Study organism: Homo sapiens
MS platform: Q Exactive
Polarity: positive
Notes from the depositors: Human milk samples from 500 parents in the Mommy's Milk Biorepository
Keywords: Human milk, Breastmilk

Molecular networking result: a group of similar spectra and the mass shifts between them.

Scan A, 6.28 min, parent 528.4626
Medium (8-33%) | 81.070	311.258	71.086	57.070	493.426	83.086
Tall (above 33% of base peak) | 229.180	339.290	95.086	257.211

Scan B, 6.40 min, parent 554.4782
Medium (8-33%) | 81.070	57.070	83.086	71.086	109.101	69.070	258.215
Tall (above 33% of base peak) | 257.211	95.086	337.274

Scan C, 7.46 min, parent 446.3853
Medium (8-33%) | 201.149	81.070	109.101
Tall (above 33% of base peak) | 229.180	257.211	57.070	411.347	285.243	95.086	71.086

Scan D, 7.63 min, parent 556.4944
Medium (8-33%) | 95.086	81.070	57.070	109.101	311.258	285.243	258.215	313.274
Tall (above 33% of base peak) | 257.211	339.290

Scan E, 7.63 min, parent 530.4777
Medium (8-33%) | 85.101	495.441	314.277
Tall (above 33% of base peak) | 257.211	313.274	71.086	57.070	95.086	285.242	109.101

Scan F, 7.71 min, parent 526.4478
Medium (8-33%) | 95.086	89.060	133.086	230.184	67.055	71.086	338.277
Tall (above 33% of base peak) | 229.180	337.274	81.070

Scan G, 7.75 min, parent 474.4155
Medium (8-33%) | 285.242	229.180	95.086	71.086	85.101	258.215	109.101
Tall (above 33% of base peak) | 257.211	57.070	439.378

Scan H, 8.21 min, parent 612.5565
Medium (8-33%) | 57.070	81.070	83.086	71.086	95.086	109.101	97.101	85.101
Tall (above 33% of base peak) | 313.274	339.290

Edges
H = D +C4H8 (56.062)
H = E +C6H10 (82.079)
D = A +C2H4 (28.032)
D = B +H2 (2.016)
E = C +C6H12 (84.092)
B = F +C2H4 (28.030)
G = C +C2H4 (28.030)

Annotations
H: Ion C37H74NO5+, likely [M+NH4]+ of C37H70O5; structure open. Likely class: Glycerolipids.
D: [M+NH4]+ of DG 12:0_18:1, C33H62O5 (rule-based lipid annotation). Chain lengths come from the fragments; sn-positions and double-bond positions are open.
E: diacylglycerol; DG 28:0; C31H60O5; [M+NH4]+. Only the total of carbons and double bonds is known.
A: The ion is C31H62NO5+. Likely class: Glycerolipids.
B: Ion C33H64NO5+, likely [M+NH4]+ of C33H60O5; structure open. Likely class: Glycerolipids.
C: Ion C25H52NO5+, likely [M+NH4]+ of C25H48O5; structure open. Likely class: Glycerolipids.
F: Level 3: DG 10:0_18:2 | C31H56O5 | [M+NH4]+. Double-bond positions are not determined.
G: Head-group and chain ions give diacylglycerol: DG 12:0_12:0, C27H52O5, [M+NH4]+.
